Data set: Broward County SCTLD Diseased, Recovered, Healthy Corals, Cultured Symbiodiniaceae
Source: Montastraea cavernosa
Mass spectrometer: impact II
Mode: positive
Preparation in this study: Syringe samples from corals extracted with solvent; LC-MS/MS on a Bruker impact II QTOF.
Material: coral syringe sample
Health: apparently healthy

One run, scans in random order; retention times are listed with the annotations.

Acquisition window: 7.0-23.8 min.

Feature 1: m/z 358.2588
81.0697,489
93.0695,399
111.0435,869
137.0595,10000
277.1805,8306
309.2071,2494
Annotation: C19H36NO5+; most likely C19H32O5 as [M+NH4]+. No structure assigned. RT 13.6 min.
Peak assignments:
  81.0697: C6H9+
  111.0435: C6H7O2+
  137.0595: C8H9O2+
  277.1805: C17H25O3+ (C2H11NO2 lost)
Chance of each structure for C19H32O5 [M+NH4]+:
  0.26 COC(=O)CCCCCCCCCCC1(OC)OC(=O)C(C)=C1C
  0.74 none of these

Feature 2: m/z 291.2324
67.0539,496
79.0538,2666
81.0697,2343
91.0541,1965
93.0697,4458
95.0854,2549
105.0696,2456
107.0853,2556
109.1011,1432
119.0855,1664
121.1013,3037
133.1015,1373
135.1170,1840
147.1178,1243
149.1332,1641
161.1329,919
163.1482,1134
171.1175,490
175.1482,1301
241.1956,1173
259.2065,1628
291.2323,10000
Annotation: Ion formula C19H31O2+; adduct and structure open. RT 16.6 min.
Peak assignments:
  67.0539: C5H7+
  79.0538: C6H7+
  81.0697: C6H9+
  91.0541: C7H7+
  93.0697: C7H9+
  95.0854: C7H11+
  105.0696: C8H9+
  107.0853: C8H11+
  109.1011: C8H13+
  119.0855: C9H11+
  121.1013: C9H13+
  133.1015: C10H13+
  135.1170: C10H15+
  149.1332: C11H17+
  161.1329: C12H17+
  163.1482: C12H19+
  175.1482: C13H19+
  241.1956: C18H25+ (CH6O2 lost)
  291.2323: C19H31O2+ (precursor)

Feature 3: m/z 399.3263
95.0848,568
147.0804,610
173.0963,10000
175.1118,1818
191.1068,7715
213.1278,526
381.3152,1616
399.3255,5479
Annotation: C27H43O2+; most likely C27H42O2 as [M+H]+. No structure assigned. RT 16.9 min.
Peak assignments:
  95.0848: C7H11+
  147.0804: C10H11O+
  173.0963: C12H13O+
  175.1118: C12H15O+
  191.1068: C12H15O2+
  213.1278: C15H17O+
  381.3152: C27H41O+ (H2O lost)
  399.3255: C27H43O2+ (precursor)
Chance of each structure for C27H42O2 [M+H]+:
  0.44 CC(C)CCCC(C)C1CCC2C3=C(CCC21C)C1(C)CCC(O)CC1=CC3=O
  0.06 CC1=C(C=CC2=CCCC3(C)C2CCC3C(C)CCCC(C)C)CC(O)CC1=O
  0.50 none of these

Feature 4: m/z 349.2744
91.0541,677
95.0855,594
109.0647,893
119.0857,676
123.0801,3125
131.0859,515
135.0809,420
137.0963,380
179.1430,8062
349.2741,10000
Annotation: Ion formula C22H37O3+; adduct and structure open. RT 14.2 min.
Peak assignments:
  91.0541: C7H7+
  95.0855: C7H11+
  109.0647: C7H9O+
  119.0857: C9H11+
  123.0801: C8H11O+
  131.0859: C10H11+
  135.0809: C9H11O+
  137.0963: C9H13O+
  179.1430: C12H19O+
  349.2741: C22H37O3+ (precursor)

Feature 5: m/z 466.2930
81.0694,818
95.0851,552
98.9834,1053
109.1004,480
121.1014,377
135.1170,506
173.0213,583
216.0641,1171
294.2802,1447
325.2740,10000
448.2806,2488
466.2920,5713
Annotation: lysophosphatidylethanolamine; LPE 17:1; C22H44NO7P; [M+H]+. RT 12.4 min.
Peak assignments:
  81.0694: C6H9+
  95.0851: C7H11+
  98.9834: H4O4P+
  109.1004: C8H13+
  135.1170: C10H15+
  173.0213: C3H10O6P+
  325.2740: C20H37O3+
  448.2806: C22H43NO6P+ (H2O lost)
  466.2920: C22H45NO7P+ (precursor)

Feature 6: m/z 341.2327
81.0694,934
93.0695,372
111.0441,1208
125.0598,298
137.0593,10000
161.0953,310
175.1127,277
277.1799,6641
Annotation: Ion formula C19H33O5+; adduct and structure open. RT 13.7 min.
Peak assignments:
  81.0694: C6H9+
  111.0441: C6H7O2+
  137.0593: C8H9O2+
  277.1799: C17H25O3+ (C2H8O2 lost)

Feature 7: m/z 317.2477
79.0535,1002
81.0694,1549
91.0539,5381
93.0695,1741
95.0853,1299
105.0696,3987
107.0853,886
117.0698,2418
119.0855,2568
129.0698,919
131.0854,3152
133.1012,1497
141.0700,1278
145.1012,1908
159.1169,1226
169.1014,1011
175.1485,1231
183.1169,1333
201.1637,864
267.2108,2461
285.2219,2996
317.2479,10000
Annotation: Ion formula C21H33O2+; adduct and structure open. RT 15.1 min.
Peak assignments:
  79.0535: C6H7+
  81.0694: C6H9+
  91.0539: C7H7+
  93.0695: C7H9+
  95.0853: C7H11+
  105.0696: C8H9+
  107.0853: C8H11+
  117.0698: C9H9+
  119.0855: C9H11+
  129.0698: C10H9+
  131.0854: C10H11+
  133.1012: C10H13+
  141.0700: C11H9+
  145.1012: C11H13+
  159.1169: C12H15+
  169.1014: C13H13+
  175.1485: C13H19+
  201.1637: C15H21+
  267.2108: C20H27+ (CH6O2 lost)
  285.2219: C20H29O+ (CH4O lost)
  317.2479: C21H33O2+ (precursor)

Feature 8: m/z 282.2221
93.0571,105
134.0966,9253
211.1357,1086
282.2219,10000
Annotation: C20H28N+; most likely C20H27N as [M+H]+. No structure assigned. RT 16.6 min.
Peak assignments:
  134.0966: C9H12N+
  211.1357: C15H17N+•
  282.2219: C20H28N+ (precursor)

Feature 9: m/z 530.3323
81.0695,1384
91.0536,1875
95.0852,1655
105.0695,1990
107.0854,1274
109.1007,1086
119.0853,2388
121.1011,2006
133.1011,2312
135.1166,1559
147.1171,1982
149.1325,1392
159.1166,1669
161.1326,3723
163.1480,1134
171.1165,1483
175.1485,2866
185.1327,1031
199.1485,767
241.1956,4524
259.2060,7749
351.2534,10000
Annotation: C27H48NO9+; most likely C27H44O9 as [M+NH4]+. No structure assigned. RT 11.8 min.
Peak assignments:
  81.0695: C6H9+
  91.0536: C7H7+
  95.0852: C7H11+
  105.0695: C8H9+
  107.0854: C8H11+
  109.1007: C8H13+
  119.0853: C9H11+
  121.1011: C9H13+
  133.1011: C10H13+
  135.1166: C10H15+
  147.1171: C11H15+
  149.1325: C11H17+
  159.1166: C12H15+
  161.1326: C12H17+
  163.1480: C12H19+
  171.1165: C13H15+
  175.1485: C13H19+
  185.1327: C14H17+
  199.1485: C15H19+
  241.1956: C18H25+
  259.2060: C18H27O+
  351.2534: C21H35O4+

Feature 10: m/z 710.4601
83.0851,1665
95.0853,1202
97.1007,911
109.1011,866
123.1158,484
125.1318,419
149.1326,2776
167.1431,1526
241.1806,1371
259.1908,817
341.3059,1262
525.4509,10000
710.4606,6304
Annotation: Ion formula C35H69NO11P+; adduct and structure open. RT 15.9 min.
Peak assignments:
  83.0851: C6H11+
  95.0853: C7H11+
  97.1007: C7H13+
  109.1011: C8H13+
  123.1158: C9H15+
  125.1318: C9H17+
  149.1326: C11H17+
  167.1431: C11H19O+
  259.1908: C14H27O4+
  341.3059: C21H41O3+
  525.4509: C32H61O5+
  710.4606: C35H69NO11P+ (precursor)

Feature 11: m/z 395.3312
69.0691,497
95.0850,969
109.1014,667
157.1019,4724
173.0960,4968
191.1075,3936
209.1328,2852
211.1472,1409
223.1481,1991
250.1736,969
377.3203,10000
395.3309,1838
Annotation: Ion formula C28H43O+; adduct and structure open. RT 16.1 min.
Peak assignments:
  69.0691: C5H9+
  95.0850: C7H11+
  109.1014: C8H13+
  173.0960: C12H13O+
  209.1328: C16H17+
  211.1472: C16H19+
  223.1481: C17H19+
  377.3203: C28H41+ (H2O lost)
  395.3309: C28H43O+ (precursor)

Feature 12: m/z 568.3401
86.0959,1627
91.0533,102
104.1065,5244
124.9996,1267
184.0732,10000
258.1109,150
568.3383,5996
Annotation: Level 3: LPC 22:6 | C30H50NO7P | [M+H]+. RT 12.4 min.
Peak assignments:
  86.0959: C5H12N+
  104.1065: C5H14NO+
  124.9996: C2H6O4P+
  184.0732: C5H15NO4P+
  568.3383: C30H51NO7P+ (precursor)

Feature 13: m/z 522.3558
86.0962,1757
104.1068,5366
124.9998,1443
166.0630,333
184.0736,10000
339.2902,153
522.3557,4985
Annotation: Level 3: LPC 18:1 | C26H52NO7P | [M+H]+. The chain is known only by its carbons and double bonds. RT 13.0 min.
Peak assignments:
  86.0962: C5H12N+
  104.1068: C5H14NO+
  124.9998: C2H6O4P+
  184.0736: C5H15NO4P+
  522.3557: C26H53NO7P+ (precursor)

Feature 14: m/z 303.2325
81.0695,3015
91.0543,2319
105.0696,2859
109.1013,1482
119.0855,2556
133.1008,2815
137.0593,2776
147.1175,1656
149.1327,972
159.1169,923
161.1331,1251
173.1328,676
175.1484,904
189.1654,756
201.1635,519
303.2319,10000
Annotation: Ion formula C20H31O2+; adduct and structure open. RT 15.2 min.
Peak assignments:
  81.0695: C6H9+
  91.0543: C7H7+
  105.0696: C8H9+
  109.1013: C8H13+
  119.0855: C9H11+
  133.1008: C10H13+
  137.0593: C8H9O2+
  147.1175: C11H15+
  149.1327: C11H17+
  159.1169: C12H15+
  161.1331: C12H17+
  173.1328: C13H17+
  175.1484: C13H19+
  201.1635: C15H21+
  303.2319: C20H31O2+ (precursor)

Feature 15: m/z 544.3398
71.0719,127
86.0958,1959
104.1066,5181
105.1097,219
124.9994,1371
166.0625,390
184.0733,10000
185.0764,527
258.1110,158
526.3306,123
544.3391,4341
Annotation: Level 3: LPC 20:4 | C28H50NO7P | [M+H]+. RT 12.3 min.
Peak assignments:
  86.0958: C5H12N+
  104.1066: C5H14NO+
  124.9994: C2H6O4P+
  184.0733: C5H15NO4P+
  544.3391: C28H51NO7P+ (precursor)

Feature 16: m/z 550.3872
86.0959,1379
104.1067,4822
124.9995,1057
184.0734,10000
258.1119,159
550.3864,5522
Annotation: LPC 20:1, C28H56NO7P, [M+H]+; lysophosphatidylcholine by its class-specific fragments. RT 14.2 min.
Peak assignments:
  86.0959: C5H12N+
  104.1067: C5H14NO+
  124.9995: C2H6O4P+
  184.0734: C5H15NO4P+
  550.3864: C28H57NO7P+ (precursor)

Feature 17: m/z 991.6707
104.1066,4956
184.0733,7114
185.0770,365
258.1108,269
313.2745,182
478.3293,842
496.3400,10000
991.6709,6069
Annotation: Ion formula C48H101N2O14P2+; adduct and structure open. Likely class: Glycerophospholipids. RT 12.7 min.
Peak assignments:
  104.1066: C5H14NO+
  184.0733: C5H15NO4P+
  991.6709: C48H101N2O14P2+ (precursor)

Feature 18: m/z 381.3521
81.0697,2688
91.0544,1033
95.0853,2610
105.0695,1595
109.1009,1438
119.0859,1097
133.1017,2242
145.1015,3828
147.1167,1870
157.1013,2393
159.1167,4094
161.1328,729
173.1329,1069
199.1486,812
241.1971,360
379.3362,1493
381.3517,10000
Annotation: Ion formula C28H45+; adduct and structure open. Likely class: Steroids and steroid derivatives. RT 18.1 min.
Peak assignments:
  81.0697: C6H9+
  91.0544: C7H7+
  95.0853: C7H11+
  105.0695: C8H9+
  109.1009: C8H13+
  119.0859: C9H11+
  133.1017: C10H13+
  145.1015: C11H13+
  147.1167: C11H15+
  157.1013: C12H13+
  159.1167: C12H15+
  161.1328: C12H17+
  173.1329: C13H17+
  199.1486: C15H19+
  381.3517: C28H45+ (precursor)

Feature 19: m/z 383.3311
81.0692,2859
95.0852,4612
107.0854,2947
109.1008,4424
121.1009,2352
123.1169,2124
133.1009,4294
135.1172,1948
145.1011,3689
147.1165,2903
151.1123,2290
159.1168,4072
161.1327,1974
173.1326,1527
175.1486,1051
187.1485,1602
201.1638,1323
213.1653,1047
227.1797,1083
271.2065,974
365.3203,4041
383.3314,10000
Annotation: Ion formula C27H43O+; adduct and structure open. RT 15.4 min.
Peak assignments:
  81.0692: C6H9+
  95.0852: C7H11+
  107.0854: C8H11+
  109.1008: C8H13+
  121.1009: C9H13+
  123.1169: C9H15+
  133.1009: C10H13+
  135.1172: C10H15+
  145.1011: C11H13+
  147.1165: C11H15+
  151.1123: C10H15O+
  159.1168: C12H15+
  161.1327: C12H17+
  173.1326: C13H17+
  175.1486: C13H19+
  187.1485: C14H19+
  201.1638: C15H21+
  227.1797: C17H23+
  365.3203: C27H41+ (H2O lost)
  383.3314: C27H43O+ (precursor)

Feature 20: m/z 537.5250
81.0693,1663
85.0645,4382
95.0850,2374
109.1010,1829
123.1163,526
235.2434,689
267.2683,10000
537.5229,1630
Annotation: Best formula C35H68O3 as [M+H]+; not identified further. RT 17.8 min.
Peak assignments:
  81.0693: C6H9+
  85.0645: C5H9O+
  95.0850: C7H11+
  109.1010: C8H13+
  123.1163: C9H15+
  267.2683: C18H35O+
  537.5229: C35H69O3+ (precursor)

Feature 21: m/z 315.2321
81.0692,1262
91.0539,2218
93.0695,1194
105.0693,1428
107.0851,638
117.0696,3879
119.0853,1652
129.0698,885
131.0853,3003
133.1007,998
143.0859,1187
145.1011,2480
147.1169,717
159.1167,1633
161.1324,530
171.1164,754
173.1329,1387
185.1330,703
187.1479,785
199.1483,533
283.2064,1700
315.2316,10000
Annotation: Ion formula C21H31O2+; adduct and structure open. RT 14.2 min.
Peak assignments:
  81.0692: C6H9+
  91.0539: C7H7+
  93.0695: C7H9+
  105.0693: C8H9+
  107.0851: C8H11+
  117.0696: C9H9+
  119.0853: C9H11+
  129.0698: C10H9+
  131.0853: C10H11+
  133.1007: C10H13+
  143.0859: C11H11+
  145.1011: C11H13+
  147.1169: C11H15+
  159.1167: C12H15+
  161.1324: C12H17+
  171.1164: C13H15+
  173.1329: C13H17+
  185.1330: C14H17+
  187.1479: C14H19+
  199.1483: C15H19+
  283.2064: C20H27O+ (CH4O lost)
  315.2316: C21H31O2+ (precursor)
